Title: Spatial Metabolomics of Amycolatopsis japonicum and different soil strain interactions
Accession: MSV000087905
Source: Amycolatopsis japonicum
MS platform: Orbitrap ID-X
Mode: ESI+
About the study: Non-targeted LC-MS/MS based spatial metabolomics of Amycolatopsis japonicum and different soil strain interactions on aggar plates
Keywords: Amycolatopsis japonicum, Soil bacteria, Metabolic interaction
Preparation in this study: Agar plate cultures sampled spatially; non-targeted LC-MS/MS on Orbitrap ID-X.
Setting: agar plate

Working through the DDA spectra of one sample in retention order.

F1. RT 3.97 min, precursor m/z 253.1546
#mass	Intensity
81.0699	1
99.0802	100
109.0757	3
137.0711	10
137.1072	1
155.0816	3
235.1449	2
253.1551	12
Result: Likely formula C13H20N2O3 ([M+H]+, ion C13H21N2O3+). Confidence 0.88.
Peak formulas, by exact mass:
99.0802 C6H11O+
137.0711 C7H9N2O+
253.1551 precursor

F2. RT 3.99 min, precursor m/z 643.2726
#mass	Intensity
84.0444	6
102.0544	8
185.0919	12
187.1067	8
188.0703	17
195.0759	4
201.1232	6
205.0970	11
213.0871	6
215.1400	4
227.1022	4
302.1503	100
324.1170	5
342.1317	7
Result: Ion formula C30H39N6O10+; adduct and structure open. Likely class: Polypeptides. Confidence 0.98.
Peak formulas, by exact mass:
84.0444 C4H6NO+
102.0544 C4H8NO2+
185.0919 C8H13N2O3+
187.1067 C8H15N2O3+
188.0703 C11H10NO2+
195.0759 C9H11N2O3+
201.1232 C9H17N2O3+
205.0970 C11H13N2O2+
213.0871 C9H13N2O4+
302.1503 C16H20N3O3+

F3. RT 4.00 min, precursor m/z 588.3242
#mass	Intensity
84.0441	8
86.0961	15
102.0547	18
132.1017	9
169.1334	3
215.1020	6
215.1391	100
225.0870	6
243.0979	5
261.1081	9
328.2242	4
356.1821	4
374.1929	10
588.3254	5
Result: Likely formula C26H45N5O10 ([M+H]+, ion C26H46N5O10+). Likely class: Polypeptides. Confidence 0.98.
Peak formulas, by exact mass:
84.0441 C4H6NO+
86.0961 C5H12N+
102.0547 C4H8NO2+
132.1017 C6H14NO2+
215.1020 C9H15N2O4+
215.1391 C10H19N2O3+
225.0870 C10H13N2O4+
243.0979 C10H15N2O5+
261.1081 C10H17N2O6+
356.1821 C16H26N3O6+
588.3254 precursor

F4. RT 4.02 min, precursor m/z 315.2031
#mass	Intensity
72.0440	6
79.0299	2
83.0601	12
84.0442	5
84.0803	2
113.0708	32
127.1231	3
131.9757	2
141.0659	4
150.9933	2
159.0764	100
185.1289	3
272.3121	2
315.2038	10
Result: Ion formula C14H27N4O4+; adduct and structure open. Likely class: Carboxylic acids and derivatives. Confidence 0.96.
Peak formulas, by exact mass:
72.0440 C3H6NO+
83.0601 C4H7N2+
84.0442 C4H6NO+
113.0708 C5H9N2O+
141.0659 C6H9N2O2+
159.0764 C6H11N2O3+
315.2038 precursor

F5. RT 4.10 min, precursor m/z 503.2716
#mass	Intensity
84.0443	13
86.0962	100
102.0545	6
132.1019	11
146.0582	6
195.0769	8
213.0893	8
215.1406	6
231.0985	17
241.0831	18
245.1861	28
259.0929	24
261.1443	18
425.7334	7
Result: Likely formula C22H38N4O9 ([M+H]+, ion C22H39N4O9+). Likely class: Polypeptides. Confidence 0.98.
Peak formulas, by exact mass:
84.0443 C4H6NO+
86.0962 C5H12N+
102.0545 C4H8NO2+
132.1019 C6H14NO2+
195.0769 C9H11N2O3+
245.1861 C12H25N2O3+
259.0929 C10H15N2O6+
261.1443 C11H21N2O5+

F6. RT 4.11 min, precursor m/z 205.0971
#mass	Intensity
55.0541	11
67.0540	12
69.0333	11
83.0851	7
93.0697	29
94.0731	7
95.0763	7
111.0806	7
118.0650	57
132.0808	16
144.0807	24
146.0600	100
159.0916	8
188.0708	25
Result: Tentative: Tryptophan (C11H12N2O2, [M+H]+), NC(Cc1c[nH]c2ccccc12)C(=O)O, or a close isomer. Class: Organoheterocyclic compounds > Indoles and derivatives.
Peak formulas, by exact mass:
118.0650 C8H8N+ (loss of C3H5NO2)
132.0808 C9H10N+ (loss of C2H3NO2)
144.0807 C10H10N+ (loss of CH3NO2)
146.0600 C9H8NO+ (loss of C2H5NO)
159.0916 C10H11N2+ (loss of CH2O2)
188.0708 C11H10NO2+ (loss of NH3)

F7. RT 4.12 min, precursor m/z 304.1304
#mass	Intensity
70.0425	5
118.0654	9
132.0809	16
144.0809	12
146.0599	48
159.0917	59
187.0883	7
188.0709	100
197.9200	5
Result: Likely formula C15H17N3O4 ([M+H]+, ion C15H18N3O4+). Likely class: Carboxylic acids and derivatives. Confidence 0.95.
Candidates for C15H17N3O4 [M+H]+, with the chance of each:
CC(=O)NCC(=O)NC(Cc1c[nH]c2ccccc12)C(=O)O (in silico) (0.18)
not listed (0.82)
Peak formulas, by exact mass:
118.0654 C8H8N+
132.0809 C9H10N+
144.0809 C10H10N+
146.0599 C9H8NO+
159.0917 C10H11N2+
188.0709 C11H10NO2+

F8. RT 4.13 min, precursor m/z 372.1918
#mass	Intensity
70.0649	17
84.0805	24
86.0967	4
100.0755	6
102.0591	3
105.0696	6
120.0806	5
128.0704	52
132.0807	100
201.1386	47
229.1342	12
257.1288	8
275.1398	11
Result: Likely formula C20H25N3O4 ([M+H]+, ion C20H26N3O4+). Likely class: Carboxylic acids and derivatives. Confidence 0.73.
Peak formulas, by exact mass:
70.0649 C4H8N+
84.0805 C5H10N+
86.0967 C5H12N+
100.0755 C5H10NO+
105.0696 C8H9+
120.0806 C8H10N+
128.0704 C6H10NO2+
132.0807 C9H10N+
201.1386 C13H17N2+
229.1342 C14H17N2O+
257.1288 C15H17N2O2+
275.1398 C15H19N2O3+ (loss of C5H7NO)

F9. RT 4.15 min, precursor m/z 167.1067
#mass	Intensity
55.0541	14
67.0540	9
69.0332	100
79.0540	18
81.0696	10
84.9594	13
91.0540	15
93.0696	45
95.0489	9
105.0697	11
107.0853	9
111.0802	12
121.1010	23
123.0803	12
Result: Ion formula C10H15O2+; adduct and structure open. Confidence 1.00.
Peak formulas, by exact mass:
55.0541 C4H7+
67.0540 C5H7+
69.0332 C4H5O+ (loss of C6H10O)
79.0540 C6H7+ (loss of C4H8O2)
81.0696 C6H9+ (loss of C4H6O2)
91.0540 C7H7+ (loss of C3H8O2)
93.0696 C7H9+ (loss of C3H6O2)
95.0489 C6H7O+ (loss of C4H8O)
105.0697 C8H9+ (loss of C2H6O2)
107.0853 C8H11+ (loss of C2H4O2)
111.0802 C7H11O+ (loss of C3H4O)
121.1010 C9H13+ (loss of CH2O2)
123.0803 C8H11O+ (loss of C2H4O)

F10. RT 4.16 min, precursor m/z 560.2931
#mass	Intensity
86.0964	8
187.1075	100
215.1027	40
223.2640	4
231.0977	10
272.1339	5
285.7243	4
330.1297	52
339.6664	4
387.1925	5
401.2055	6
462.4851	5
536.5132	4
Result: Unassigned.

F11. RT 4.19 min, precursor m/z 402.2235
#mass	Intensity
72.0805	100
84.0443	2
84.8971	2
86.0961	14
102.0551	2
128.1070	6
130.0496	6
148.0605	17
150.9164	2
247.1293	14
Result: Likely formula C18H31N3O7 ([M+H]+, ion C18H32N3O7+). Confidence 1.00.
Peak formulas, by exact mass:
72.0805 C4H10N+
86.0961 C5H12N+
128.1070 C7H14NO+
130.0496 C5H8NO3+
148.0605 C5H10NO4+
247.1293 C10H19N2O5+

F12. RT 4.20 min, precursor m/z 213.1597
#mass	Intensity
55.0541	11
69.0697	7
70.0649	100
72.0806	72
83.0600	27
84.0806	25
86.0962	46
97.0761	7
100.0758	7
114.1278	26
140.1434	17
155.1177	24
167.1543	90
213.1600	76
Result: Ion formula C11H21N2O2+; adduct and structure open. Likely class: Carboxylic acids and derivatives. Confidence 1.00.
Candidates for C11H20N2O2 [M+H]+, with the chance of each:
CCC(C)C(NC1=NCCCC1)C(=O)O (in silico) (0.09)
CC(C)CC(NC1=NCCCC1)C(=O)O (0.04)
CC(C)C(NC1=NCCCCC1)C(=O)O (0.03)
not listed (0.84)
Peak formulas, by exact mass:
55.0541 C4H7+
69.0697 C5H9+
70.0649 C4H8N+
72.0806 C4H10N+
83.0600 C4H7N2+
84.0806 C5H10N+
86.0962 C5H12N+
97.0761 C5H9N2+
100.0758 C5H10NO+
114.1278 C7H16N+ (loss of C4H5NO2)
140.1434 C9H18N+ (loss of C2H3NO2)
155.1177 C8H15N2O+ (loss of C3H6O)
167.1543 C10H19N2+ (loss of CH2O2)
213.1600 precursor

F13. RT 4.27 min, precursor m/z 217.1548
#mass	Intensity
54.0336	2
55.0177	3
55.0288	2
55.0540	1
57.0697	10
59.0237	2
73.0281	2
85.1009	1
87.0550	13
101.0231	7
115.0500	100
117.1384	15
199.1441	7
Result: Likely formula C10H20N2O3 ([M+H]+, ion C10H21N2O3+). Likely class: Fatty Acyls. Confidence 1.00.
Peak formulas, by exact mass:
57.0697 C4H9+
87.0550 C3H7N2O+
101.0231 C4H5O3+
115.0500 C4H7N2O2+
117.1384 C6H17N2+
199.1441 C10H19N2O2+ (loss of H2O)

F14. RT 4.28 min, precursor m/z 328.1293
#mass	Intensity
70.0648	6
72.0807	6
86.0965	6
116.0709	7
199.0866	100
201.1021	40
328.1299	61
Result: Ion formula probably C17H18N3O4+. Confidence 0.90.
Peak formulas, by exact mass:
70.0648 C4H8N+
72.0807 C4H10N+
86.0965 C5H12N+
116.0709 C5H10NO2+
199.0866 C12H11N2O+
201.1021 C12H13N2O+
328.1299 precursor

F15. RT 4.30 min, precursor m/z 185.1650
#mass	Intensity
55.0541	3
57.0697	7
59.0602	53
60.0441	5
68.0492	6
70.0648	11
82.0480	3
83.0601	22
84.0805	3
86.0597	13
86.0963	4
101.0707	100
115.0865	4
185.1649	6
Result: Ion formula C10H21N2O+; adduct and structure open. Confidence 0.99.
Peak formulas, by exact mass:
57.0697 C4H9+
59.0602 C2H7N2+
60.0441 C2H6NO+
68.0492 C4H6N+
70.0648 C4H8N+
83.0601 C4H7N2+
86.0597 C4H8NO+ (loss of C6H13N)
86.0963 C5H12N+ (loss of C5H9NO)
101.0707 C4H9N2O+ (loss of C6H12)
185.1649 precursor

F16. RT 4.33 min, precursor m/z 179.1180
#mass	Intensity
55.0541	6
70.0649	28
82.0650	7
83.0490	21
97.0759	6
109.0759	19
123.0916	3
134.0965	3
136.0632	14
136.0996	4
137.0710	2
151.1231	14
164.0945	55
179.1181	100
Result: Ion formula C10H15N2O+; adduct and structure open. Confidence 1.00.
Peak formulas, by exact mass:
55.0541 C4H7+
70.0649 C4H8N+
82.0650 C5H8N+ (loss of C5H7NO)
83.0490 C5H7O+ (loss of C5H8N2)
97.0759 C5H9N2+ (loss of C5H6O)
109.0759 C6H9N2+ (loss of C4H6O)
123.0916 C7H11N2+ (loss of C3H4O)
134.0965 C9H12N+ (loss of CH3NO)
136.0632 C7H8N2O+•
137.0710 C7H9N2O+ (loss of C3H6)
151.1231 C9H15N2+ (loss of CO)
164.0945 C9H12N2O+•
179.1181 precursor

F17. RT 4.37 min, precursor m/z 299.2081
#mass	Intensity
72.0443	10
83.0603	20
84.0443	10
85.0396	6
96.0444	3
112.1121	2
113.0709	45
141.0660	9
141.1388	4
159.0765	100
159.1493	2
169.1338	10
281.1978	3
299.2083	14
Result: Ion formula probably C14H27N4O3+. Confidence 0.81.
Peak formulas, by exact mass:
72.0443 C3H6NO+
83.0603 C4H7N2+
84.0443 C4H6NO+
85.0396 C3H5N2O+
113.0709 C5H9N2O+
141.0660 C6H9N2O2+
159.0765 C6H11N2O3+
169.1338 C9H17N2O+
299.2083 precursor

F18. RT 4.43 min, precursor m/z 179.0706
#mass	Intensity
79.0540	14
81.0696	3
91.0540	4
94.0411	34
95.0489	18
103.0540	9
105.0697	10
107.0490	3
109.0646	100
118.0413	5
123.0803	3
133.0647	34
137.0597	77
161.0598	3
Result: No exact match. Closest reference: Tropic acid, O=C(O)C(CO)c1ccccc1 ([M+H-H2O]+ 149.0597), shifted by +30.0106 (+CH2O). That gives C10H11O3+. The scaffold is a hypothesis.
Peak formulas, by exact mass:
79.0540 C6H7+
91.0540 C7H7+ (loss of C3H4O3)
95.0489 C6H7O+ (loss of C4H4O2)
103.0540 C8H7+ (loss of C2H4O3)
105.0697 C8H9+ (loss of C2H2O3)
107.0490 C7H7O+ (loss of C3H4O2)
109.0646 C7H9O+ (loss of C3H2O2)
123.0803 C8H11O+ (loss of C2O2)
133.0647 C9H9O+ (loss of CH2O2)
137.0597 C8H9O2+ (loss of C2H2O)
161.0598 C10H9O2+ (loss of H2O)

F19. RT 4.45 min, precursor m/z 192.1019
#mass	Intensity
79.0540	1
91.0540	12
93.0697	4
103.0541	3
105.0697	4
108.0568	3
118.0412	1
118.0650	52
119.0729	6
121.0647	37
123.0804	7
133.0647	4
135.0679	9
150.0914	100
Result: Ion formula C11H14NO2+; adduct and structure open. Confidence 1.00.
Peak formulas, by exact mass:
91.0540 C7H7+
93.0697 C7H9+ (loss of C4H5NO2)
118.0650 C8H8N+ (loss of C3H6O2)
121.0647 C8H9O+ (loss of C3H5NO)
123.0804 C8H11O+ (loss of C3H3NO)
133.0647 C9H9O+ (loss of C2H5NO)
150.0914 C9H12NO+ (loss of C2H2O)

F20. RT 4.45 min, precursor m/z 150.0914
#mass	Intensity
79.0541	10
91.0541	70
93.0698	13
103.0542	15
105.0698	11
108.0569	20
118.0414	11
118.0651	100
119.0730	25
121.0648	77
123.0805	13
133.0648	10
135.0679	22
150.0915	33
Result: Ion formula C9H12NO+; adduct and structure open. May be an in-source fragment. Confidence 1.00.
Peak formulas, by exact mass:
79.0541 C6H7+ (loss of C3H5NO)
91.0541 C7H7+ (loss of C2H5NO)
93.0698 C7H9+ (loss of C2H3NO)
103.0542 C8H7+ (loss of CH5NO)
105.0698 C8H9+ (loss of CH3NO)
108.0569 C7H8O+•
118.0414 C8H6O+•
118.0651 C8H8N+ (loss of CH4O)
119.0730 C8H9N+•
121.0648 C8H9O+ (loss of CH3N)
123.0805 C8H11O+ (loss of HCN)
133.0648 C9H9O+ (loss of NH3)
135.0679 C8H9NO+•
150.0915 precursor

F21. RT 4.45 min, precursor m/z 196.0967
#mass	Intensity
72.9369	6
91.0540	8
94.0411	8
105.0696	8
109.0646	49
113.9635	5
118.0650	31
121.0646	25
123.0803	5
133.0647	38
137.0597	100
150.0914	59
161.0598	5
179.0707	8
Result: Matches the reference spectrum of 2-amino-3-(4-methoxyphenyl)propanoic acid. Formula C10H13NO3, ion [M+H]+, structure COc1ccc(CC(N)C(=O)O)cc1. (Carboxylic acids and derivatives).
Peak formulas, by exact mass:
91.0540 C7H7+ benzyl/tropylium
105.0696 C8H9+ (loss of C2H5NO3)
109.0646 C7H9O+ (loss of C3H5NO2)
118.0650 C8H8N+ (loss of C2H6O3)
121.0646 C8H9O+ methoxybenzyl
123.0803 C8H11O+ (loss of C2H3NO2)
133.0647 C9H9O+ (loss of CH5NO2)
137.0597 C8H9O2+ (loss of C2H5NO)
150.0914 C9H12NO+ (loss of CH2O2)
161.0598 C10H9O2+ (loss of H2O + NH3)
179.0707 C10H11O3+ (loss of NH3)

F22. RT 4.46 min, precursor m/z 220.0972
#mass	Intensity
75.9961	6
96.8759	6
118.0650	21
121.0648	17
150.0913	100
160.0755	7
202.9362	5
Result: Ion formula C12H14NO3+; adduct and structure open. Confidence 1.00.
Peak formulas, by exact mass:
118.0650 C8H8N+
121.0648 C8H9O+ (loss of C4H5NO2)
150.0913 C9H12NO+ (loss of C3H2O2)
160.0755 C10H10NO+ (loss of C2H4O2)

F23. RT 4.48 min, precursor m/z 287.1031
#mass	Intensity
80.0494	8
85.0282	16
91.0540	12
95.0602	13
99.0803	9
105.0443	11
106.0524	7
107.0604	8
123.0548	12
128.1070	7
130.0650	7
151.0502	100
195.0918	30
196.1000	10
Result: Likely formula C15H14N2O4 ([M+H]+, ion C15H15N2O4+). Confidence 0.97.
Peak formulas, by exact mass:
80.0494 C5H6N+
85.0282 C4H5O2+
91.0540 C7H7+
95.0602 C5H7N2+
105.0443 C6H5N2+
107.0604 C6H7N2+
123.0548 C6H7N2O+
130.0650 C9H8N+
151.0502 C7H7N2O2+
195.0918 C13H11N2+ (loss of C2H4O4)
196.1000 C13H12N2+•

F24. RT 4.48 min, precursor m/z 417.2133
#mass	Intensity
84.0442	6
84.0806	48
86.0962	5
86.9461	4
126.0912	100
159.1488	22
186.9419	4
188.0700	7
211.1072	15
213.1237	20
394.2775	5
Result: Likely formula C21H28N4O5 ([M+H]+, ion C21H29N4O5+). Likely class: Carboxylic acids and derivatives. Confidence 0.98.
Candidates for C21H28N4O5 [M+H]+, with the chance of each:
CC(=O)NCCCCC(NC(C)=O)C(=O)NC(Cc1c[nH]c2ccccc12)C(=O)O (in silico) (0.17)
not listed (0.83)
Peak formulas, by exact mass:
84.0442 C4H6NO+
84.0806 C5H10N+
86.0962 C5H12N+
126.0912 C7H12NO+
159.1488 C8H19N2O+
188.0700 C11H10NO2+
211.1072 C10H15N2O3+
213.1237 C10H17N2O3+

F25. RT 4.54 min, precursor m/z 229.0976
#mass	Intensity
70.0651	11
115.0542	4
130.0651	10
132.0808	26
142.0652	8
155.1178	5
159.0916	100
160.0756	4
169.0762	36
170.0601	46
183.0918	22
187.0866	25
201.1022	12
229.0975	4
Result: C13H14N2O3, seen as [M+H-H2O]+. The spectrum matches N-Acetyltryptophan, CC(=O)NC(Cc1c[nH]c2ccccc12)C(=O)O (MSI level 2). Belongs to Organic acids and derivatives / Carboxylic acids and derivatives.
Peak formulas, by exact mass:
115.0542 C9H7+
130.0651 C9H8N+ indolylmethyl (quinolinium)
132.0808 C9H10N+ (loss of C4H3NO2)
142.0652 C10H8N+ (loss of C3H5NO2)
159.0916 C10H11N2+ tryptophan immonium
169.0762 C11H9N2+ (loss of C2H4O2)
170.0601 C11H8NO+ (loss of C2H5NO)
183.0918 C12H11N2+ (loss of CH2O2)
187.0866 C11H11N2O+ (loss of C2H2O)
201.1022 C12H13N2O+ (loss of CO)
229.0975 precursor

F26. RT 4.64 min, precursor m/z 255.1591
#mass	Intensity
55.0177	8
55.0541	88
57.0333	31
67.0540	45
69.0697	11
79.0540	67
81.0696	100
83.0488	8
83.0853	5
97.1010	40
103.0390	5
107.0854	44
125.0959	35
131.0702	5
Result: Ion formula C14H23O4+; adduct and structure open. Another ion of the same compound would help confirm this. Confidence 0.97.
Peak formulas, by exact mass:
55.0177 C3H3O+
55.0541 C4H7+
57.0333 C3H5O+
67.0540 C5H7+
69.0697 C5H9+
79.0540 C6H7+
81.0696 C6H9+
83.0488 C5H7O+
83.0853 C6H11+
97.1010 C7H13+
103.0390 C4H7O3+
107.0854 C8H11+
125.0959 C8H13O+
131.0702 C6H11O3+

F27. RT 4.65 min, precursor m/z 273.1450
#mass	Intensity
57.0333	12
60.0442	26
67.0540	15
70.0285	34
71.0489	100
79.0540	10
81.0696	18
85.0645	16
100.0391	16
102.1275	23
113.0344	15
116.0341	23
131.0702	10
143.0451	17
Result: Ion C12H21N2O5+; neutral C12H20N2O5, RDBE 4; structure open.
Peak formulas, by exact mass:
57.0333 C3H5O+
60.0442 C2H6NO+
67.0540 C5H7+
70.0285 C3H4NO+
71.0489 C4H7O+
79.0540 C6H7+
81.0696 C6H9+
85.0645 C5H9O+
100.0391 C4H6NO2+
102.1275 C6H16N+
113.0344 C4H5N2O2+
116.0341 C4H6NO3+
131.0702 C6H11O3+
143.0451 C5H7N2O3+

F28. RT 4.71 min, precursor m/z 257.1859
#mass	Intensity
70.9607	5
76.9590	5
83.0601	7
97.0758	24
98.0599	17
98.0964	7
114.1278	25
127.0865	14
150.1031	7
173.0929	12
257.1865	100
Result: Ion formula C13H25N2O3+; adduct and structure open. Confidence 0.98.
Peak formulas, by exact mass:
83.0601 C4H7N2+
97.0758 C5H9N2+
98.0599 C5H8NO+
98.0964 C6H12N+
114.1278 C7H16N+
127.0865 C6H11N2O+
150.1031 C10H14O+•
257.1865 precursor

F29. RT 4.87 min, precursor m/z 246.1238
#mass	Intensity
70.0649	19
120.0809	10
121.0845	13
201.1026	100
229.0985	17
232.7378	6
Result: Likely formula C13H15N3O2 ([M+H]+, ion C13H16N3O2+). Confidence 0.86.
Peak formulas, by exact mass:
70.0649 C4H8N+
120.0809 C8H10N+
201.1026 C12H13N2O+ (loss of CH3NO)

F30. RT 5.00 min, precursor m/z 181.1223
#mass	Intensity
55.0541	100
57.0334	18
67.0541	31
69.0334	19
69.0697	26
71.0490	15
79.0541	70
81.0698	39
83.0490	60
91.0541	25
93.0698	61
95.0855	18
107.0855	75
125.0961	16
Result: Ion formula C11H17O2+; adduct and structure open. Confidence 1.00.
Peak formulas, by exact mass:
55.0541 C4H7+
57.0334 C3H5O+
67.0541 C5H7+
69.0334 C4H5O+
69.0697 C5H9+
71.0490 C4H7O+
79.0541 C6H7+
81.0698 C6H9+
83.0490 C5H7O+ (loss of C6H10O)
91.0541 C7H7+ (loss of C4H10O2)
93.0698 C7H9+ (loss of C4H8O2)
95.0855 C7H11+ (loss of C4H6O2)
107.0855 C8H11+ (loss of C3H6O2)
125.0961 C8H13O+ (loss of C3H4O)

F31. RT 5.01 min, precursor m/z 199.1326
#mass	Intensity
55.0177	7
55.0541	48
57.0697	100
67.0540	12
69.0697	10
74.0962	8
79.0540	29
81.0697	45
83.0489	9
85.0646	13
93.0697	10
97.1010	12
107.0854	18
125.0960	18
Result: Ion formula C11H19O3+; adduct and structure open. Confidence 0.99.
Peak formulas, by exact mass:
55.0177 C3H3O+
55.0541 C4H7+
57.0697 C4H9+
67.0540 C5H7+
69.0697 C5H9+
79.0540 C6H7+
81.0697 C6H9+
83.0489 C5H7O+
85.0646 C5H9O+
93.0697 C7H9+
97.1010 C7H13+
107.0854 C8H11+ (loss of C3H8O3)
125.0960 C8H13O+ (loss of C3H6O2)

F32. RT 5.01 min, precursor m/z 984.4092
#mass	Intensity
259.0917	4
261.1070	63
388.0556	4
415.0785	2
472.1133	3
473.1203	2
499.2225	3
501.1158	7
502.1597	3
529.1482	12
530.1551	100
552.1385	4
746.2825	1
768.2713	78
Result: No confident match or formula.

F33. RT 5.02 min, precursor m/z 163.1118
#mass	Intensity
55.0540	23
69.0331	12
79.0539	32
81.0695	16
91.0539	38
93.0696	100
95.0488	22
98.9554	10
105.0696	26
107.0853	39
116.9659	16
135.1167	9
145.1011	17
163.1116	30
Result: Ion formula C11H15O+; adduct and structure open. Confidence 1.00.
Peak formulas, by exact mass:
55.0540 C4H7+
69.0331 C4H5O+ (loss of C7H10)
79.0539 C6H7+ (loss of C5H8O)
81.0695 C6H9+ (loss of C5H6O)
91.0539 C7H7+ (loss of C4H8O)
93.0696 C7H9+ (loss of C4H6O)
95.0488 C6H7O+ (loss of C5H8)
105.0696 C8H9+ (loss of C3H6O)
107.0853 C8H11+ (loss of C3H4O)
135.1167 C10H15+ (loss of CO)
145.1011 C11H13+ (loss of H2O)
163.1116 precursor
